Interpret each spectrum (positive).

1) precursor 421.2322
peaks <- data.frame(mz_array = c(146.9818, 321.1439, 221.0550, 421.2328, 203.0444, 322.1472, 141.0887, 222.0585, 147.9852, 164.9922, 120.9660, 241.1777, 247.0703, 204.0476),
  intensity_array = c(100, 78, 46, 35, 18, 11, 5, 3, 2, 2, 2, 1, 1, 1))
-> C18H39NaO7P+; most likely C18H39O7P as [M+Na]+. No structure assigned. Likely class: Organic phosphoric acids and derivatives. Confidence 1.00. It comes off at 18.8 min.
Peak formulas, by exact mass: m/z 421.2328 C18H39NaO7P+ (precursor) | m/z 321.1439 C12H27NaO6P+ | m/z 221.0550 C6H15NaO5P+ | m/z 203.0444 C6H13NaO4P+ | m/z 146.9818 C2H5NaO4P+ | m/z 141.0887 C6H14NaO2+
Possible structures for C18H39O7P [M+Na]+ (probability): Tri(butoxyethyl)phosphate, CCCCOCCOP(=O)(OCCOCCCC)OCCOCCCC (17%) | something else (83%)

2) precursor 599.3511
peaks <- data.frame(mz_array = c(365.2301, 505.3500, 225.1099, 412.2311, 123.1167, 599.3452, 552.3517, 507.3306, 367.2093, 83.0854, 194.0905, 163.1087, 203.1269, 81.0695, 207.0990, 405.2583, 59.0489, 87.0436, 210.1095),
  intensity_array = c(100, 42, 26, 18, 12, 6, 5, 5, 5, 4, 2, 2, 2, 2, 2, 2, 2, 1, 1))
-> Not annotated. It comes off at 19.0 min.

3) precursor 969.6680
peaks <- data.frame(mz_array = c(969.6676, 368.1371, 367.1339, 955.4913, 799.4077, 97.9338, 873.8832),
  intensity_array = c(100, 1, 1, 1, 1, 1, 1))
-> Unknown. It comes off at 19.6 min.

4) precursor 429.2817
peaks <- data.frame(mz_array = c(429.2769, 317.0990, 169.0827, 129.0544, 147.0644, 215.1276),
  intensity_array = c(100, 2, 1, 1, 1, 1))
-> No annotation. It comes off at 19.6 min.

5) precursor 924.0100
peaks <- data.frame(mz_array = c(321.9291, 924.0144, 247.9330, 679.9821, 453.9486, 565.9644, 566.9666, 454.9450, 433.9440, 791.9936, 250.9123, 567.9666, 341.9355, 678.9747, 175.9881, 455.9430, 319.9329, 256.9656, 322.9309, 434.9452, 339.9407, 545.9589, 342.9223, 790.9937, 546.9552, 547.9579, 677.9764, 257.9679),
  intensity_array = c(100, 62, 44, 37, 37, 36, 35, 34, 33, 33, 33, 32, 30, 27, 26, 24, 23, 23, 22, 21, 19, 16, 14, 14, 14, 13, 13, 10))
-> Unassigned. It comes off at 19.7 min.

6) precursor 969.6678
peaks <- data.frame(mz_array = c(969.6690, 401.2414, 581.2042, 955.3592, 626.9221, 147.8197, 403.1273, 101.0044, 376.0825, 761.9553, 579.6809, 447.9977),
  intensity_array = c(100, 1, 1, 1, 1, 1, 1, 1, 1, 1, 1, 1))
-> No confident match or formula. It comes off at 19.8 min.

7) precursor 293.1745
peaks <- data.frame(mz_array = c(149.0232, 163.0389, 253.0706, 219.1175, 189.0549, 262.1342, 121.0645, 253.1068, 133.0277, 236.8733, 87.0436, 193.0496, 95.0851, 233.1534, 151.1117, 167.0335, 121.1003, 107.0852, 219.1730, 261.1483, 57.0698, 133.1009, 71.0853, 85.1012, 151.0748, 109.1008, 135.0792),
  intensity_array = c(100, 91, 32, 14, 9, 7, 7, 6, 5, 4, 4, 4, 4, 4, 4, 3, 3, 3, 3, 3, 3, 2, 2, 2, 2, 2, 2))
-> C17H25O4+; most likely C17H24O4 as [M+H]+. No structure assigned. Likely class: Benzene and substituted derivatives. Confidence 0.94. It comes off at 19.8 min.
Peak formulas, by exact mass: m/z 163.0389 C9H7O3+ | m/z 149.0232 C8H5O3+ | m/z 133.0277 C8H5O2+ | m/z 121.0645 C8H9O+ | m/z 87.0436 C4H7O2+
Possible structures for C17H24O4 [M+H]+ (probability): CCCCCCCCOC(=O)c1ccccc1C(=O)OC (30%) | something else (70%)

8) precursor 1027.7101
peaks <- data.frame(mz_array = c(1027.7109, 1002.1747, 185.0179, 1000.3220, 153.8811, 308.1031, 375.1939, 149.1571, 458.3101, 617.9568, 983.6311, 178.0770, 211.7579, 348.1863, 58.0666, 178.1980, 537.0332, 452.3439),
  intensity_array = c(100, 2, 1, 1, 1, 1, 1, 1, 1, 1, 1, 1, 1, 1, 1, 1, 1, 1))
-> Not annotated. It comes off at 20.1 min.

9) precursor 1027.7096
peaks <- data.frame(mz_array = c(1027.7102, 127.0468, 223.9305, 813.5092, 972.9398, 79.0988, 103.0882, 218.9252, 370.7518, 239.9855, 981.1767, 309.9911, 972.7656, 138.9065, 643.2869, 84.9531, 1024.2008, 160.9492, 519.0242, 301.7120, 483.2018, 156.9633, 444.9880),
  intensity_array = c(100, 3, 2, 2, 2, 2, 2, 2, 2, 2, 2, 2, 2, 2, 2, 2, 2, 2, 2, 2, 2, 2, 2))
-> Unknown. It comes off at 20.2 min.

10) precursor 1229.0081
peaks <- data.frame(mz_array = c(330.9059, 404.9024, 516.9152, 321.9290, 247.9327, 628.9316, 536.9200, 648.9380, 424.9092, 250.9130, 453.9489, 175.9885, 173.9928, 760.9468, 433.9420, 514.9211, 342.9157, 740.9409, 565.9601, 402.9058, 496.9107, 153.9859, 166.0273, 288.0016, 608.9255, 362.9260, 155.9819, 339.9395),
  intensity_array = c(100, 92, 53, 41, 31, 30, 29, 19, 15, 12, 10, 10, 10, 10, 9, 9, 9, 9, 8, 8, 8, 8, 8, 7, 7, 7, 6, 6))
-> No annotation. It comes off at 20.2 min.

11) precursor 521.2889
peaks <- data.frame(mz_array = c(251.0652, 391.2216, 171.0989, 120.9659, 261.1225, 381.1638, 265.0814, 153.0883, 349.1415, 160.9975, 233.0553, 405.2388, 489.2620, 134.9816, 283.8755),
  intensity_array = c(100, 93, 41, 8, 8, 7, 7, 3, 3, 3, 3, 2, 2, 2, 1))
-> No confident match or formula. It comes off at 20.2 min.

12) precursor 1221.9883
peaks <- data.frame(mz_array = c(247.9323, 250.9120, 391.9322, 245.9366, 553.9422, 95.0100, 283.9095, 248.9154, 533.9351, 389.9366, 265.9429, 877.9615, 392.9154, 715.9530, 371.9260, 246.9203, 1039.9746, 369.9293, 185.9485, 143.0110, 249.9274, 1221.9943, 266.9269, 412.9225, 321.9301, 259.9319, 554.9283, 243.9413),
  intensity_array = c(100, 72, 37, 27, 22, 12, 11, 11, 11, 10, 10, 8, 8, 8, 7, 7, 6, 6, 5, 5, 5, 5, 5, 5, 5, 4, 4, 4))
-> Not annotated. It comes off at 20.3 min.

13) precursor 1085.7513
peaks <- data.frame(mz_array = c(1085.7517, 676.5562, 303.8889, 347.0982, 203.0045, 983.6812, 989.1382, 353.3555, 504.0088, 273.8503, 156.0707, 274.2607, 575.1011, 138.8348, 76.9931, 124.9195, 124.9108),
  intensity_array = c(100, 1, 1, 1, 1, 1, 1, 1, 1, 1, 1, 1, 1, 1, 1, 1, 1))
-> No annotation. It comes off at 20.4 min.

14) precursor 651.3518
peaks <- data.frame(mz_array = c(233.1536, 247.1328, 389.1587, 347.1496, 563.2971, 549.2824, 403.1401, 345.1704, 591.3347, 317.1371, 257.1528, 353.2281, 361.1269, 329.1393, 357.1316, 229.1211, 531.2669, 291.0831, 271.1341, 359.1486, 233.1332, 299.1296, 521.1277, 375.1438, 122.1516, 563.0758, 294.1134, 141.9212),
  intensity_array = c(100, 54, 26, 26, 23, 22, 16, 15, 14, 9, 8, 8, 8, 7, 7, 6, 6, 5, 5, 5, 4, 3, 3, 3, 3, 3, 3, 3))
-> No annotation. It comes off at 20.4 min.

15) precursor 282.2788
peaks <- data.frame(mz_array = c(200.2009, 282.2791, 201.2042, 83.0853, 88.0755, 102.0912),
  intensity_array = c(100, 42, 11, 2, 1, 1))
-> C18H36NO+; most likely C18H35NO as [M+H]+. No structure assigned. Confidence 0.99. It comes off at 20.5 min.
Peak formulas, by exact mass: m/z 282.2791 C18H36NO+ (precursor) | m/z 200.2009 C12H26NO+ (loss of C6H10)
Possible structures for C18H35NO [M+H]+ (probability): N-cyclohexyldodecanamide, CCCCCCCCCCCC(=O)NC1CCCCC1 (46%) | something else (54%)

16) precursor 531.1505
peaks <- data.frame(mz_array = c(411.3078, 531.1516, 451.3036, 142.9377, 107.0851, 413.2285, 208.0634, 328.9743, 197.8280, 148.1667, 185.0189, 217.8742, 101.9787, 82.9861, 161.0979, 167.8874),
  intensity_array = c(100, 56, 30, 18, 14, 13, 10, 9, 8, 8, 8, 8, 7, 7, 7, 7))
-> Unknown. It comes off at 20.5 min.

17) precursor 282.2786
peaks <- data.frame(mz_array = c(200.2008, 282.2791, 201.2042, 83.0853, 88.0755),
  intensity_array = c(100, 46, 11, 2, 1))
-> C18H36NO+; most likely C18H35NO as [M+H]+. No structure assigned. Confidence 0.99. It comes off at 20.5 min.
Peak formulas, by exact mass: m/z 282.2791 C18H36NO+ (precursor) | m/z 200.2008 C12H26NO+ (loss of C6H10)
Possible structures for C18H35NO [M+H]+ (probability): N-cyclohexyldodecanamide, CCCCCCCCCCCC(=O)NC1CCCCC1 (46%) | something else (54%)

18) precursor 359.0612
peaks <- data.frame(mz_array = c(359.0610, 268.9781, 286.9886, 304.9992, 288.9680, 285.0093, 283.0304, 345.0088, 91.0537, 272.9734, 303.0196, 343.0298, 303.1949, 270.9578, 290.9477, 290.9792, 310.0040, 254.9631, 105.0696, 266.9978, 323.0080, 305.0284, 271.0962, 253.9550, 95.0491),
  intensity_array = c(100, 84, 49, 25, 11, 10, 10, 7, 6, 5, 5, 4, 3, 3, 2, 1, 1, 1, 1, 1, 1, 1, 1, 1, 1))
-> No annotation. It comes off at 20.6 min.

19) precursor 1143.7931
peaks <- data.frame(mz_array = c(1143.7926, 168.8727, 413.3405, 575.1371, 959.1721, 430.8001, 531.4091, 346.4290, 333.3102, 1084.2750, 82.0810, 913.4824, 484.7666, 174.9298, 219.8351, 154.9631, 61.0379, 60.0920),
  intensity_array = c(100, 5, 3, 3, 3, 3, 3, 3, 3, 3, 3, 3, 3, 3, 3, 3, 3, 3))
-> No annotation. It comes off at 20.7 min.

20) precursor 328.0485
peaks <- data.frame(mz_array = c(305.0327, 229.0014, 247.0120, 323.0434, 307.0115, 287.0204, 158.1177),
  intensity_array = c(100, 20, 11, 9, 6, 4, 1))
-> Not annotated. It comes off at 20.8 min.

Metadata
Source given for the study: environmental samples
Instrument: Q Exactive
Preparation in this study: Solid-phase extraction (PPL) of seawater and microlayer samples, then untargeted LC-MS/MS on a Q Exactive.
Run details: extract: solid-phase extraction (PPL); setting: seaspray mesocosm; material: dissolved organic matter
Dataset: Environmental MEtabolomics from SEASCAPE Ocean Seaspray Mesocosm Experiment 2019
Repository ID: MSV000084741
